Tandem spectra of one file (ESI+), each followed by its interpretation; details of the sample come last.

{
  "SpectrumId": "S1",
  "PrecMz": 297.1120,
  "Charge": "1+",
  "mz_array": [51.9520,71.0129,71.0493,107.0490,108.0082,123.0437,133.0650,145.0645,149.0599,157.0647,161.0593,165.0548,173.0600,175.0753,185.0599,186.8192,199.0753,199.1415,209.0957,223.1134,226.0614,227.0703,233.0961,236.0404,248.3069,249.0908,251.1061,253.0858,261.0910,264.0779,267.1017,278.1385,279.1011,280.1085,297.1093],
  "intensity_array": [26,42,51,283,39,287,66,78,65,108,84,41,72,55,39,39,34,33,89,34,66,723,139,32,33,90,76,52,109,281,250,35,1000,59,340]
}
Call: Composition C18H17O4+; not identified further. Estimated probability 1.00. tR 140 s.
Assigned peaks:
  297.1093 precursor
  279.1011 C18H15O3+ (loss of H2O)
  267.1017 C17H15O3+ (loss of CH2O)
  264.0779 C17H12O3+•
  261.0910 C18H13O2+ (loss of 2 H2O)
  253.0858 C16H13O3+ (loss of C2H4O)
  251.1061 C17H15O2+ (loss of CH2O2)
  249.0908 C17H13O2+ (loss of CH4O2)
  233.0961 C17H13O+ (loss of CH2O2 + H2O)
  227.0703 C14H11O3+ (loss of C4H6O)
  209.0957 C15H13O+ (loss of C3H4O3)
  175.0753 C11H11O2+
  173.0600 C11H9O2+
  165.0548 C9H9O3+
  161.0593 C10H9O2+
  157.0647 C11H9O+
  149.0599 C9H9O2+
  145.0645 C10H9O+
  133.0650 C9H9O+
  123.0437 C7H7O2+
  107.0490 C7H7O+
  71.0493 C4H7O+
  71.0129 C3H3O2+

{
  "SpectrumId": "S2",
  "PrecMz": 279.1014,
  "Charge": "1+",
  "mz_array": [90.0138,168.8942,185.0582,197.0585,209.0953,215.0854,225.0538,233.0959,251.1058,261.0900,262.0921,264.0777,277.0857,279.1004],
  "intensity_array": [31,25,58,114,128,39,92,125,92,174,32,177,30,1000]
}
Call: Composition C18H15O3+; not identified further. Estimated probability 1.00. tR 140 s.
Assigned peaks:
  279.1004 precursor
  264.0777 C17H12O3+•
  261.0900 C18H13O2+ (loss of H2O)
  251.1058 C17H15O2+ (loss of CO)
  233.0959 C17H13O+ (loss of CH2O2)
  225.0538 C14H9O3+ (loss of C4H6)
  215.0854 C17H11+ (loss of CH2O2 + H2O)
  209.0953 C15H13O+ (loss of C3H2O2)

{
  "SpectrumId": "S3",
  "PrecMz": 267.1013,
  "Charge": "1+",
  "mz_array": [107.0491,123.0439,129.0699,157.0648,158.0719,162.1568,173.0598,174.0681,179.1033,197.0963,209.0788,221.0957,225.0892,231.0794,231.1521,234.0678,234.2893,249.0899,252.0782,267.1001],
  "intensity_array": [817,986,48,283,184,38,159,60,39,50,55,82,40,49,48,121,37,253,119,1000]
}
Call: Composition C17H15O3+; not identified further. Estimated probability 1.00. tR 141 s.
Assigned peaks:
  267.1001 precursor
  252.0782 C16H12O3+•
  249.0899 C17H13O2+ (loss of H2O)
  234.0678 C16H10O2+•
  231.0794 C17H11O+ (loss of 2 H2O)
  221.0957 C16H13O+ (loss of CH2O2)
  197.0963 C14H13O+ (loss of C3H2O2)
  173.0598 C11H9O2+ (loss of C6H6O)
  158.0719 C11H10O+•
  157.0648 C11H9O+
  129.0699 C10H9+
  123.0439 C7H7O2+
  107.0491 C7H7O+

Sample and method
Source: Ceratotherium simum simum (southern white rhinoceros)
Instrument: Q Exactive
Sample: material: feces; setting: zoo; method: C18 reverse phase, positive ESI, Q Exactive; extract: methanol-water (1:1); sex: female; health: healthy; latitude and longitude as deposited: 32.88 N, 117.23 W
Data set: SD Zoo - Rhino fecal samples 2019
